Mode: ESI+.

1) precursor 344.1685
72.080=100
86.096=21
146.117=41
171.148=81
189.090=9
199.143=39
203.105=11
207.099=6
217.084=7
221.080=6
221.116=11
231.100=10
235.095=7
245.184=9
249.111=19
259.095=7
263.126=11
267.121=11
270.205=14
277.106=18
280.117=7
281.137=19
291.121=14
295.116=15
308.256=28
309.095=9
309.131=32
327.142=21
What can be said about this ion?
The ion is C16H26NO7+. Estimated probability 1.00. It comes off at 307 s.
Fragment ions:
327.142 C16H23O7+ loss of NH3
309.131 C16H21O6+ loss of H2O + NH3
295.116 C15H19O6+ loss of CH7NO
291.121 C16H19O5+ loss of 2 H2O + NH3
281.137 C15H21O5+ loss of CH5NO2
280.117 C14H18NO5+ loss of C2H8O2
277.106 C15H17O5+ loss of CH9NO2
267.121 C14H19O5+ loss of C2H7NO2
263.126 C15H19O4+ loss of CH7NO3
259.095 C15H15O4+ loss of CH11NO3
249.111 C14H17O4+ loss of C2H9NO3
235.095 C13H15O4+ loss of C3H11NO3
231.100 C14H15O3+ loss of C2H11NO4
221.116 C13H17O3+ loss of C3H9NO4
217.084 C13H13O3+ loss of C3H13NO4
207.099 C12H15O3+ loss of C4H11NO4
203.105 C13H15O2+ loss of C3H11NO5
189.090 C12H13O2+ loss of C4H13NO5

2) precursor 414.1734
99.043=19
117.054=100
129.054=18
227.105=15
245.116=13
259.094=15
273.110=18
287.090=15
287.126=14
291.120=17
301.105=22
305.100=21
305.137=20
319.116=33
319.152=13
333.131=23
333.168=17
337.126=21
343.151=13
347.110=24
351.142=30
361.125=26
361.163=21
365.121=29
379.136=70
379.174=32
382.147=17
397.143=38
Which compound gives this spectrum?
C19H28NO9+; most likely C19H24O9 as [M+NH4]+. No structure assigned. Estimated probability 0.95. It comes off at 306 s.
Fragment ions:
382.147 C18H24NO8+ loss of CH4O
379.136 C19H23O8+ loss of H2O + NH3
365.121 C18H21O8+ loss of CH7NO
351.142 C18H23O7+ loss of CH5NO2
347.110 C18H19O7+ loss of CH9NO2
337.126 C17H21O7+ loss of C2H7NO2
333.131 C18H21O6+ loss of CH7NO3
319.152 C18H23O5+ loss of CH5NO4
319.116 C17H19O6+ loss of C2H9NO3
305.137 C17H21O5+ loss of C2H7NO4
305.100 C16H17O6+ loss of C3H11NO3
301.105 C17H17O5+ loss of C2H11NO4
291.120 C16H19O5+ loss of C3H9NO4
287.126 C17H19O4+ loss of C2H9NO5
287.090 C16H15O5+ loss of C3H13NO4
273.110 C16H17O4+ loss of C3H11NO5
245.116 C15H17O3+ loss of C4H11NO6
227.105 C15H15O2+ loss of C4H13NO7
129.054 C6H9O3+
117.054 C5H9O3+
99.043 C5H7O2+

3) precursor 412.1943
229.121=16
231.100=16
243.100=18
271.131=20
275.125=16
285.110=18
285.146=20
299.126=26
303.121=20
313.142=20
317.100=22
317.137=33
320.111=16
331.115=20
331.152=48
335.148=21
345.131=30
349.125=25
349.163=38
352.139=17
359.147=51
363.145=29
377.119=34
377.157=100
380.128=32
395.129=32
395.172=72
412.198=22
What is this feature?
C20H30NO8+; most likely C20H26O8 as [M+NH4]+. No structure assigned. Estimated probability 0.98. It comes off at 310 s.
Fragment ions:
412.198 C20H30NO8+ (precursor)
377.157 C20H25O7+ loss of H2O + NH3
359.147 C20H23O6+ loss of 2 H2O + NH3
349.163 C19H25O6+ loss of CH5NO2
349.125 C18H21O7+ loss of C2H9NO
345.131 C19H21O6+ loss of CH9NO2
335.148 C18H23O6+ loss of C2H7NO2
331.152 C19H23O5+ loss of CH7NO3
331.115 C18H19O6+ loss of C2H11NO2
317.137 C18H21O5+ loss of C2H9NO3
317.100 C17H17O6+ loss of C3H13NO2
313.142 C19H21O4+ loss of CH9NO4
303.121 C17H19O5+ loss of C3H11NO3
299.126 C18H19O4+ loss of C2H11NO4
285.146 C18H21O3+ loss of C2H9NO5
285.110 C17H17O4+ loss of C3H13NO4
271.131 C17H19O3+ loss of C3H11NO5
231.100 C14H15O3+ loss of C6H15NO5
229.121 C15H17O2+ loss of C5H13NO6

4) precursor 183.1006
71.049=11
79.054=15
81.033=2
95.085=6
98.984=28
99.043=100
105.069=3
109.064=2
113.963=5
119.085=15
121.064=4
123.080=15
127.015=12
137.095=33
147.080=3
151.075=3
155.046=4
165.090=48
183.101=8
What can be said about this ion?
The ion is C10H15O3+. Estimated probability 1.00. It comes off at 309 s.
Fragment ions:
183.101 C10H15O3+ (precursor)
165.090 C10H13O2+ loss of H2O
137.095 C9H13O+ loss of CH2O2
123.080 C8H11O+ loss of C2H4O2
119.085 C9H11+ loss of CH2O2 + H2O
99.043 C5H7O2+ loss of C5H8O
95.085 C7H11+ loss of C3H4O3
79.054 C6H7+ loss of C4H8O3
71.049 C4H7O+ loss of C6H8O2

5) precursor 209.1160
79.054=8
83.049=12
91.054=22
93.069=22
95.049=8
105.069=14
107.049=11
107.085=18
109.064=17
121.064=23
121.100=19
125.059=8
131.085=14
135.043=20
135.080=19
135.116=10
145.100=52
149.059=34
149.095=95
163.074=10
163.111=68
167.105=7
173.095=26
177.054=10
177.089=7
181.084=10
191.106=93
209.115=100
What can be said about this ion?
The ion is C12H17O3+. Estimated probability 1.00. It comes off at 304 s.
Fragment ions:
209.115 C12H17O3+ (precursor)
191.106 C12H15O2+ loss of H2O
181.084 C10H13O3+ loss of C2H4
177.089 C11H13O2+ loss of CH4O
173.095 C12H13O+ loss of 2 H2O
167.105 C10H15O2+ loss of C2H2O
163.111 C11H15O+ loss of CH2O2
163.074 C10H11O2+ loss of C2H6O
149.095 C10H13O+ loss of C2H4O2
149.059 C9H9O2+ loss of C3H8O
145.100 C11H13+ loss of CH2O2 + H2O
135.116 C10H15+ loss of C2H2O3
135.080 C9H11O+ loss of C3H6O2
135.043 C8H7O2+ loss of C4H10O
131.085 C10H11+ loss of C2H6O3
125.059 C7H9O2+ loss of C5H8O
121.100 C9H13+ loss of C3H4O3
121.064 C8H9O+ loss of C4H8O2
109.064 C7H9O+ loss of C5H8O2
107.085 C8H11+ loss of C4H6O3
107.049 C7H7O+ loss of C5H10O2
105.069 C8H9+ loss of C4H8O3
95.049 C6H7O+ loss of C6H10O2
93.069 C7H9+ loss of C5H8O3
91.054 C7H7+ loss of C5H10O3
83.049 C5H7O+ loss of C7H10O2
79.054 C6H7+ loss of C6H10O3

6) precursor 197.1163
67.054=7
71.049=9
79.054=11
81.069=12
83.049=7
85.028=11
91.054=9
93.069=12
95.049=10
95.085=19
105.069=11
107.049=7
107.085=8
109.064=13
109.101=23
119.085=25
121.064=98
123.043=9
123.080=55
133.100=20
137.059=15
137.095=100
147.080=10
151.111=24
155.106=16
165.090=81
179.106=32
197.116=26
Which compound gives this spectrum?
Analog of Methyl jasmonate (CCC=CCC1C(=O)CCC1CC(=O)OC); mass difference -28.0313, -C2H4. (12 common, 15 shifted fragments) So [M+H]+ of C11H16O3. Treat the relationship as a lead only. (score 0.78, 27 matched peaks). It comes off at 307 s.
Fragment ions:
197.116 C11H17O3+ (precursor)
179.106 C11H15O2+ loss of H2O
165.090 C10H13O2+ loss of CH4O
151.111 C10H15O+ loss of CH2O2
147.080 C10H11O+ loss of CH6O2
137.095 C9H13O+ loss of C2H4O2
137.059 C8H9O2+ loss of C3H8O
133.100 C10H13+ loss of CH2O2 + H2O
123.080 C8H11O+ loss of C3H6O2
123.043 C7H7O2+ loss of C4H10O
121.064 C8H9O+ loss of C3H8O2
119.085 C9H11+ loss of C2H6O3
109.101 C8H13+ loss of C3H4O3
109.064 C7H9O+ loss of C4H8O2
107.085 C8H11+ loss of C3H6O3
105.069 C8H9+ loss of C3H8O3
95.085 C7H11+ loss of C4H6O3
95.049 C6H7O+ loss of C5H10O2
93.069 C7H9+ loss of C4H8O3
91.054 C7H7+ loss of C4H10O3
83.049 C5H7O+ loss of C6H10O2
81.069 C6H9+ loss of C5H8O3
79.054 C6H7+ loss of C5H10O3
67.054 C5H7+ loss of C6H10O3

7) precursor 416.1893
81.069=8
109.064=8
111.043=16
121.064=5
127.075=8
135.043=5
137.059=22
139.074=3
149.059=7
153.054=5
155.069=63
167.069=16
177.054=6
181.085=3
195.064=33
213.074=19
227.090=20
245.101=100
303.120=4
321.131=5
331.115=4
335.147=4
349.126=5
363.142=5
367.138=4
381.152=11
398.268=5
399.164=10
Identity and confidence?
C19H30NO9+; most likely C19H26O9 as [M+NH4]+. No structure assigned. Estimated probability 0.99. It comes off at 305 s.
Fragment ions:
381.152 C19H25O8+ loss of H2O + NH3
363.142 C19H23O7+ loss of 2 H2O + NH3
349.126 C18H21O7+ loss of CH9NO2
321.131 C17H21O6+ loss of C2H9NO3
245.101 C11H17O6+ loss of C8H13NO3
227.090 C11H15O5+ loss of C8H15NO4
213.074 C10H13O5+
195.064 C10H11O4+
177.054 C10H9O3+
167.069 C9H11O3+
155.069 C8H11O3+
153.054 C8H9O3+
149.059 C9H9O2+
137.059 C8H9O2+
135.043 C8H7O2+
127.075 C7H11O2+
121.064 C8H9O+
111.043 C6H7O2+
109.064 C7H9O+
81.069 C6H9+

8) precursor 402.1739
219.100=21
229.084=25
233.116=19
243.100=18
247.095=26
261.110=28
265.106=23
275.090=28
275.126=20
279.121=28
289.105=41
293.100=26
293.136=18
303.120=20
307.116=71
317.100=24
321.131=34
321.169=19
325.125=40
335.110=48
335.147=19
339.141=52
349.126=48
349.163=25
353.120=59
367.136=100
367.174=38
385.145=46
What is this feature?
C18H28NO9+; most likely C18H24O9 as [M+NH4]+. No structure assigned. Estimated probability 0.96. It comes off at 310 s.
Fragment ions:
367.136 C18H23O8+ loss of H2O + NH3
353.120 C17H21O8+ loss of CH7NO
349.126 C18H21O7+ loss of 2 H2O + NH3
339.141 C17H23O7+ loss of CH5NO2
335.110 C17H19O7+ loss of CH9NO2
325.125 C16H21O7+ loss of C2H7NO2
321.131 C17H21O6+ loss of CH7NO3
317.100 C17H17O6+ loss of CH11NO3
307.116 C16H19O6+ loss of C2H9NO3
303.120 C17H19O5+ loss of CH9NO4
293.136 C16H21O5+ loss of C2H7NO4
293.100 C15H17O6+ loss of C3H11NO3
289.105 C16H17O5+ loss of C2H11NO4
279.121 C15H19O5+ loss of C3H9NO4
275.126 C16H19O4+ loss of C2H9NO5
275.090 C15H15O5+ loss of C3H13NO4
265.106 C14H17O5+ loss of C4H11NO4
261.110 C15H17O4+ loss of C3H11NO5
243.100 C15H15O3+ loss of C3H13NO6
233.116 C14H17O3+ loss of C4H11NO6
219.100 C13H15O3+ loss of C5H13NO6

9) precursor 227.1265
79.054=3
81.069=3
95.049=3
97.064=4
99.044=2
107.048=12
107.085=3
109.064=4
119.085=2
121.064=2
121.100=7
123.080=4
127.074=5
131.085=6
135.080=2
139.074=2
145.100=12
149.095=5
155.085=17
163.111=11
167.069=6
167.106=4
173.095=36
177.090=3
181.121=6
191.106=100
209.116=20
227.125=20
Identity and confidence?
The ion is C12H19O4+. Estimated probability 1.00. It comes off at 309 s.
Fragment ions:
227.125 C12H19O4+ (precursor)
209.116 C12H17O3+ loss of H2O
191.106 C12H15O2+ loss of 2 H2O
181.121 C11H17O2+ loss of CH2O2
173.095 C12H13O+ loss of 3 H2O
167.106 C10H15O2+ loss of C2H4O2
167.069 C9H11O3+ loss of C3H8O
163.111 C11H15O+ loss of CH2O2 + H2O
155.085 C12H11+ loss of H8O4
149.095 C10H13O+ loss of C2H6O3
145.100 C11H13+ loss of CH6O4
131.085 C10H11+ loss of C2H8O4
127.074 C7H11O2+ loss of C5H8O2
121.100 C9H13+ loss of C3H6O4
109.064 C7H9O+ loss of C5H10O3
107.048 C7H7O+ loss of C5H12O3

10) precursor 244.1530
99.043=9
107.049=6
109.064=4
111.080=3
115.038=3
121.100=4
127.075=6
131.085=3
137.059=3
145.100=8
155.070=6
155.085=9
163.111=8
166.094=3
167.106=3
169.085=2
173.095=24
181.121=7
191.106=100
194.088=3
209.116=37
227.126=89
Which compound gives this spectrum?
The ion is C12H22NO4+. Estimated probability 1.00. It comes off at 309 s.
Fragment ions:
227.126 C12H19O4+ loss of NH3
209.116 C12H17O3+ loss of H2O + NH3
191.106 C12H15O2+ loss of 2 H2O + NH3
181.121 C11H17O2+ loss of CH5NO2
173.095 C12H13O+ loss of H9NO3
163.111 C11H15O+ loss of CH7NO3
155.085 C12H11+ loss of H11NO4
155.070 C8H11O3+ loss of C4H11NO
145.100 C11H13+ loss of CH9NO4
127.075 C7H11O2+ loss of C5H11NO2
121.100 C9H13+ loss of C3H9NO4
107.049 C7H7O+ loss of C5H15NO3
99.043 C5H7O2+ loss of C7H15NO2

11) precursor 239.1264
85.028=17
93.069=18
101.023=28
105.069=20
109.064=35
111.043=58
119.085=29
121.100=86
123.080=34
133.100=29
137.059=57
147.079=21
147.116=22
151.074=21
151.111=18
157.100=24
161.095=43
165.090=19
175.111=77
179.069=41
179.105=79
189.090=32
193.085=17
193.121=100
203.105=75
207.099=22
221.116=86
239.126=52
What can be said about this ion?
The ion is C13H19O4+. Estimated probability 1.00. It comes off at 305 s.
Fragment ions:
239.126 C13H19O4+ (precursor)
221.116 C13H17O3+ loss of H2O
203.105 C13H15O2+ loss of 2 H2O
193.121 C12H17O2+ loss of CH2O2
193.085 C11H13O3+ loss of C2H6O
189.090 C12H13O2+ loss of CH6O2
179.105 C11H15O2+ loss of C2H4O2
179.069 C10H11O3+ loss of C3H8O
175.111 C12H15O+ loss of CH2O2 + H2O
165.090 C10H13O2+ loss of C3H6O2
161.095 C11H13O+ loss of C2H6O3
157.100 C12H13+ loss of CH6O4
151.111 C10H15O+ loss of C3H4O3
151.074 C9H11O2+ loss of C4H8O2
147.116 C11H15+ loss of C2H4O4
147.079 C10H11O+ loss of C3H8O3
137.059 C8H9O2+ loss of C5H10O2
133.100 C10H13+ loss of C3H6O4
123.080 C8H11O+ loss of C5H8O3
121.100 C9H13+ loss of C4H6O4
119.085 C9H11+ loss of C4H8O4
111.043 C6H7O2+ loss of C7H12O2
109.064 C7H9O+ loss of C6H10O3
105.069 C8H9+ loss of C5H10O4
101.023 C4H5O3+ loss of C9H14O
93.069 C7H9+ loss of C6H10O4
85.028 C4H5O2+ loss of C9H14O2

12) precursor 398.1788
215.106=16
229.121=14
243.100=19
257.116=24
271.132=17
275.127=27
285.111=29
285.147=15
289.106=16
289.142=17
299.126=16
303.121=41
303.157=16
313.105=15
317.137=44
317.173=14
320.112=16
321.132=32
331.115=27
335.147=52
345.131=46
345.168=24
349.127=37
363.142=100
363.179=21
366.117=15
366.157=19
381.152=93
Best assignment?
C19H28NO8+; most likely C19H24O8 as [M+NH4]+. No structure assigned. Estimated probability 0.95. It comes off at 308 s.
Fragment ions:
381.152 C19H25O8+ loss of NH3
363.142 C19H23O7+ loss of H2O + NH3
349.127 C18H21O7+ loss of CH7NO
345.131 C19H21O6+ loss of 2 H2O + NH3
335.147 C18H23O6+ loss of CH5NO2
331.115 C18H19O6+ loss of CH9NO2
321.132 C17H21O6+ loss of C2H7NO2
317.137 C18H21O5+ loss of CH7NO3
313.105 C18H17O5+ loss of CH11NO3
303.157 C18H23O4+ loss of CH5NO4
303.121 C17H19O5+ loss of C2H9NO3
299.126 C18H19O4+ loss of CH9NO4
289.142 C17H21O4+ loss of C2H7NO4
289.106 C16H17O5+ loss of C3H11NO3
285.147 C18H21O3+ loss of CH7NO5
285.111 C17H17O4+ loss of C2H11NO4
275.127 C16H19O4+ loss of C3H9NO4
271.132 C17H19O3+ loss of C2H9NO5
257.116 C16H17O3+ loss of C3H11NO5
229.121 C15H17O2+ loss of C4H11NO6
215.106 C14H15O2+ loss of C5H13NO6

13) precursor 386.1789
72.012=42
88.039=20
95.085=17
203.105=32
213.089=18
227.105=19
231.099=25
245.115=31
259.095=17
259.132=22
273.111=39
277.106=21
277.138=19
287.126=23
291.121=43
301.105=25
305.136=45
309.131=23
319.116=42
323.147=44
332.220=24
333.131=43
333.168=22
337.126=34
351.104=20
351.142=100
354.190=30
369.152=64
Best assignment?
The ion is C18H28NO8+. Estimated probability 1.00. It comes off at 306 s.
Fragment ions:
369.152 C18H25O8+ loss of NH3
351.142 C18H23O7+ loss of H2O + NH3
337.126 C17H21O7+ loss of CH7NO
333.131 C18H21O6+ loss of 2 H2O + NH3
323.147 C17H23O6+ loss of CH5NO2
319.116 C17H19O6+ loss of CH9NO2
309.131 C16H21O6+ loss of C2H7NO2
305.136 C17H21O5+ loss of CH7NO3
301.105 C17H17O5+ loss of CH11NO3
291.121 C16H19O5+ loss of C2H9NO3
287.126 C17H19O4+ loss of CH9NO4
273.111 C16H17O4+ loss of C2H11NO4
259.132 C16H19O3+ loss of C2H9NO5
259.095 C15H15O4+ loss of C3H13NO4
245.115 C15H17O3+ loss of C3H11NO5
227.105 C15H15O2+ loss of C3H13NO6
203.105 C13H15O2+ loss of C5H13NO6
95.085 C7H11+

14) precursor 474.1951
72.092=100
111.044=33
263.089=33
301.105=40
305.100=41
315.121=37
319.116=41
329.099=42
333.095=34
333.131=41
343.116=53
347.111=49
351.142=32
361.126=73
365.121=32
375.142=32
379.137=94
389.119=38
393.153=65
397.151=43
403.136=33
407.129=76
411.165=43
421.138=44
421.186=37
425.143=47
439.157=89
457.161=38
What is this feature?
C21H32NO11+; most likely C21H28O11 as [M+NH4]+. No structure assigned. Estimated probability 0.91. It comes off at 304 s.
Fragment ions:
439.157 C21H27O10+ loss of H2O + NH3
403.136 C21H23O8+ loss of H9NO3
393.153 C20H25O8+ loss of CH7NO3
379.137 C19H23O8+ loss of C2H9NO3
375.142 C20H23O7+ loss of CH9NO4
365.121 C18H21O8+ loss of C3H11NO3
361.126 C19H21O7+ loss of C2H11NO4
351.142 C18H23O7+ loss of C3H9NO4
347.111 C18H19O7+ loss of C3H13NO4
343.116 C19H19O6+ loss of C2H13NO5
333.131 C18H21O6+ loss of C3H11NO5
329.099 C18H17O6+ loss of C3H15NO5
315.121 C18H19O5+ loss of C3H13NO6
263.089 C14H15O5+
111.044 C6H7O2+

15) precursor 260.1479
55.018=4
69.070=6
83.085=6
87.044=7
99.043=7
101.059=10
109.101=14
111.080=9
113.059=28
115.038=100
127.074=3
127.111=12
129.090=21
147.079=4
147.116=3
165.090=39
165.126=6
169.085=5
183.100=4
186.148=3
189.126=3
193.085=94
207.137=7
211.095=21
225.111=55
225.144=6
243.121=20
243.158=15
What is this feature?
The ion is C12H22NO5+. Estimated probability 1.00. It comes off at 309 s.
Fragment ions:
243.121 C12H19O5+ loss of NH3
225.111 C12H17O4+ loss of H2O + NH3
211.095 C11H15O4+ loss of CH7NO
193.085 C11H13O3+ loss of CH9NO2
183.100 C10H15O3+ loss of C2H7NO2
169.085 C9H13O3+ loss of C3H9NO2
165.126 C11H17O+ loss of CH5NO4
165.090 C10H13O2+ loss of C2H9NO3
129.090 C7H13O2+ loss of C5H9NO3
127.111 C8H15O+ loss of C4H7NO4
115.038 C5H7O3+ loss of C7H15NO2
113.059 C6H9O2+ loss of C6H13NO3
111.080 C7H11O+ loss of C5H11NO4
109.101 C8H13+ loss of C4H9NO5
101.059 C5H9O2+ loss of C7H13NO3
99.043 C5H7O2+ loss of C7H15NO3
87.044 C4H7O2+ loss of C8H15NO3
83.085 C6H11+ loss of C6H11NO5
69.070 C5H9+ loss of C7H13NO5

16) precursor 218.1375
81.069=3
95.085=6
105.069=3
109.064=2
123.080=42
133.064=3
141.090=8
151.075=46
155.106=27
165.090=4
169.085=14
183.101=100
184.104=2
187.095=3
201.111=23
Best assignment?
C10H20NO4+; most likely C10H16O4 as [M+NH4]+. No structure assigned. Estimated probability 0.98. It comes off at 306 s.
Fragment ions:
201.111 C10H17O4+ loss of NH3
183.101 C10H15O3+ loss of H2O + NH3
169.085 C9H13O3+ loss of CH7NO
155.106 C9H15O2+ loss of CH5NO2
151.075 C9H11O2+ loss of CH9NO2
141.090 C8H13O2+ loss of C2H7NO2
123.080 C8H11O+ loss of C2H9NO3
95.085 C7H11+ loss of C3H9NO4
Possible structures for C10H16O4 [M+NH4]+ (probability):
methyl 5-(5-oxooxolan-2-yl)pentanoate, COC(=O)CCCCC1CCC(=O)O1, p=0.08
methyl 4-[(3R,5R)-5-methyl-2-oxooxolan-3-yl]butanoate, COC(=O)CCCC1CC(C)OC1=O, p=0.07
methyl 3-(2,2-dimethyl-5-oxooxolan-3-yl)propanoate, COC(=O)CCC1CC(=O)OC1(C)C, p=0.06
other, p=0.79

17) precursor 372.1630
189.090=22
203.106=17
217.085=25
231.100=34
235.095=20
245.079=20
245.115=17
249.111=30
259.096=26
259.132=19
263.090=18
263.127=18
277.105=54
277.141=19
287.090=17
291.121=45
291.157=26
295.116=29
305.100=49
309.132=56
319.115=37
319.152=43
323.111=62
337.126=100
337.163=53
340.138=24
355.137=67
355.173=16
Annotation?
The ion is C17H26NO8+. Estimated probability 1.00. It comes off at 307 s.
Fragment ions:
355.137 C17H23O8+ loss of NH3
340.138 C16H22NO7+ loss of CH4O
337.126 C17H21O7+ loss of H2O + NH3
323.111 C16H19O7+ loss of CH7NO
319.115 C17H19O6+ loss of 2 H2O + NH3
309.132 C16H21O6+ loss of CH5NO2
305.100 C16H17O6+ loss of CH9NO2
295.116 C15H19O6+ loss of C2H7NO2
291.121 C16H19O5+ loss of CH7NO3
287.090 C16H15O5+ loss of CH11NO3
277.141 C16H21O4+ loss of CH5NO4
277.105 C15H17O5+ loss of C2H9NO3
263.127 C15H19O4+ loss of C2H7NO4
263.090 C14H15O5+ loss of C3H11NO3
249.111 C14H17O4+ loss of C3H9NO4
245.115 C15H17O3+ loss of C2H9NO5
245.079 C14H13O4+ loss of C3H13NO4
235.095 C13H15O4+ loss of C4H11NO4
231.100 C14H15O3+ loss of C3H11NO5
203.106 C13H15O2+ loss of C4H11NO6
189.090 C12H13O2+ loss of C5H13NO6

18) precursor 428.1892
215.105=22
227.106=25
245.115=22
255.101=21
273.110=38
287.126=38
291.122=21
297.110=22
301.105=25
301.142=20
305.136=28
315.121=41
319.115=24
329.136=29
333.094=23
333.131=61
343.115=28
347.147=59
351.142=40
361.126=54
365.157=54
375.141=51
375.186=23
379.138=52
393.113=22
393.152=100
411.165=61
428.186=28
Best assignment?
The ion is C20H30NO9+. Estimated probability 1.00. It comes off at 311 s.
Fragment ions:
428.186 C20H30NO9+ (precursor)
393.152 C20H25O8+ loss of H2O + NH3
379.138 C19H23O8+ loss of CH7NO
375.186 C17H29NO8+•
375.141 C20H23O7+ loss of 2 H2O + NH3
365.157 C19H25O7+ loss of CH5NO2
361.126 C19H21O7+ loss of CH9NO2
351.142 C18H23O7+ loss of C2H7NO2
347.147 C19H23O6+ loss of CH7NO3
343.115 C19H19O6+ loss of CH11NO3
333.131 C18H21O6+ loss of C2H9NO3
333.094 C17H17O7+ loss of C3H13NO2
329.136 C19H21O5+ loss of CH9NO4
319.115 C17H19O6+ loss of C3H11NO3
315.121 C18H19O5+ loss of C2H11NO4
305.136 C17H21O5+ loss of C3H9NO4
301.142 C18H21O4+ loss of C2H9NO5
301.105 C17H17O5+ loss of C3H13NO4
297.110 C18H17O4+ loss of C2H13NO5
291.122 C16H19O5+ loss of C4H11NO4
287.126 C17H19O4+ loss of C3H11NO5
245.115 C15H17O3+ loss of C5H13NO6
227.106 C15H15O2+
215.105 C14H15O2+

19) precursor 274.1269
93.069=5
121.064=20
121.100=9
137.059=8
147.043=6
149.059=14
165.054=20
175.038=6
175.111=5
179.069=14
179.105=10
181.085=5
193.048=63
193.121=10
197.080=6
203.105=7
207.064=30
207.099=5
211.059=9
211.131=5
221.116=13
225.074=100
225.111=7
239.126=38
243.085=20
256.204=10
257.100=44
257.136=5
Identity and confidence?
C12H20NO6+; most likely C12H16O6 as [M+NH4]+. No structure assigned. Estimated probability 1.00. It comes off at 304 s.
Fragment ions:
257.100 C12H17O6+ loss of NH3
243.085 C11H15O6+ loss of CH5N
225.074 C11H13O5+ loss of CH7NO
211.059 C10H11O5+ loss of C2H9NO
207.064 C11H11O4+ loss of CH9NO2
197.080 C10H13O4+ loss of C2H7NO2
193.048 C10H9O4+ loss of C2H11NO2
181.085 C10H13O3+ loss of C2H7NO3
179.105 C11H15O2+ loss of CH5NO4
179.069 C10H11O3+ loss of C2H9NO3
175.038 C10H7O3+ loss of C2H13NO3
165.054 C9H9O3+ loss of C3H11NO3
149.059 C9H9O2+ loss of C3H11NO4
147.043 C9H7O2+ loss of C3H13NO4
137.059 C8H9O2+ loss of C4H11NO4
121.100 C9H13+ loss of C3H7NO6
121.064 C8H9O+ loss of C4H11NO5
93.069 C7H9+ loss of C5H11NO6

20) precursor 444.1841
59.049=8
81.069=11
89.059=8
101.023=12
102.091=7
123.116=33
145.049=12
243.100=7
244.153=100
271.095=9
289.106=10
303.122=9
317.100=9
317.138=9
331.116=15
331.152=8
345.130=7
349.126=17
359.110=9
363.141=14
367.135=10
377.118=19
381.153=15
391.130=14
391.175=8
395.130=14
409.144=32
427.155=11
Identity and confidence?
The ion is C20H30NO10+. Estimated probability 0.98. It comes off at 308 s.
Fragment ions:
381.153 C19H25O8+ loss of CH5NO2
363.141 C19H23O7+ loss of CH7NO3
359.110 C19H19O7+ loss of CH11NO3
349.126 C18H21O7+ loss of C2H9NO3
345.130 C19H21O6+ loss of CH9NO4
331.152 C19H23O5+ loss of CH7NO5
331.116 C18H19O6+ loss of C2H11NO4
317.100 C17H17O6+ loss of C3H13NO4
303.122 C17H19O5+ loss of C3H11NO5
244.153 C12H22NO4+
243.100 C15H15O3+
145.049 C6H9O4+
123.116 C9H15+
101.023 C4H5O3+
89.059 C4H9O2+
81.069 C6H9+
59.049 C3H7O+

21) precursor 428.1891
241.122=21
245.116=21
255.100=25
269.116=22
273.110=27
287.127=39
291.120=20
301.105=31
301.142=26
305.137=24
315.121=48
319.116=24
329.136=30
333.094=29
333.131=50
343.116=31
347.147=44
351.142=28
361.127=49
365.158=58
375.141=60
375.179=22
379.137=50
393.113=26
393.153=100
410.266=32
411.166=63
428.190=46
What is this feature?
C20H30NO9+; most likely C20H26O9 as [M+NH4]+. No structure assigned. Estimated probability 0.95. It comes off at 305 s.
Fragment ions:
428.190 C20H30NO9+ (precursor)
393.153 C20H25O8+ loss of H2O + NH3
379.137 C19H23O8+ loss of CH7NO
375.141 C20H23O7+ loss of 2 H2O + NH3
365.158 C19H25O7+ loss of CH5NO2
361.127 C19H21O7+ loss of CH9NO2
351.142 C18H23O7+ loss of C2H7NO2
347.147 C19H23O6+ loss of CH7NO3
343.116 C19H19O6+ loss of CH11NO3
333.131 C18H21O6+ loss of C2H9NO3
333.094 C17H17O7+ loss of C3H13NO2
329.136 C19H21O5+ loss of CH9NO4
319.116 C17H19O6+ loss of C3H11NO3
315.121 C18H19O5+ loss of C2H11NO4
305.137 C17H21O5+ loss of C3H9NO4
301.142 C18H21O4+ loss of C2H9NO5
301.105 C17H17O5+ loss of C3H13NO4
291.120 C16H19O5+ loss of C4H11NO4
287.127 C17H19O4+ loss of C3H11NO5
269.116 C17H17O3+ loss of C3H13NO6
245.116 C15H17O3+ loss of C5H13NO6

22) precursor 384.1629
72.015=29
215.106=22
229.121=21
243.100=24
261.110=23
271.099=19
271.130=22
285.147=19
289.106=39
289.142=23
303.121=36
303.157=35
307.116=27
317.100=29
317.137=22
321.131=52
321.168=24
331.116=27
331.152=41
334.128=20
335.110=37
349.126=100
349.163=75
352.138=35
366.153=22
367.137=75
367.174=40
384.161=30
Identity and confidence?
The ion is C18H26NO8+. Estimated probability 1.00. It comes off at 308 s.
Fragment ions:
384.161 C18H26NO8+ (precursor)
367.137 C18H23O8+ loss of NH3
366.153 C18H24NO7+ loss of H2O
352.138 C17H22NO7+ loss of CH4O
349.126 C18H21O7+ loss of H2O + NH3
335.110 C17H19O7+ loss of CH7NO
331.116 C18H19O6+ loss of 2 H2O + NH3
321.131 C17H21O6+ loss of CH5NO2
317.100 C17H17O6+ loss of CH9NO2
307.116 C16H19O6+ loss of C2H7NO2
303.121 C17H19O5+ loss of CH7NO3
289.142 C17H21O4+ loss of CH5NO4
289.106 C16H17O5+ loss of C2H9NO3
261.110 C15H17O4+ loss of C3H9NO4
243.100 C15H15O3+ loss of C3H11NO5
229.121 C15H17O2+ loss of C3H9NO6
215.106 C14H15O2+ loss of C4H11NO6

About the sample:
Listed for the study as a whole: environmental samples, Synechococcus
MS platform: Q Exactive Plus
Preparation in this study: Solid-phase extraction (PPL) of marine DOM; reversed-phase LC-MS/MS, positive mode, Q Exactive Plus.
Method: positive mode MS2, Q Exactive Plus
Material: marine dissolved organic matter
Study: DOM Inter-Laboratory-LCMS-2021-Lab030
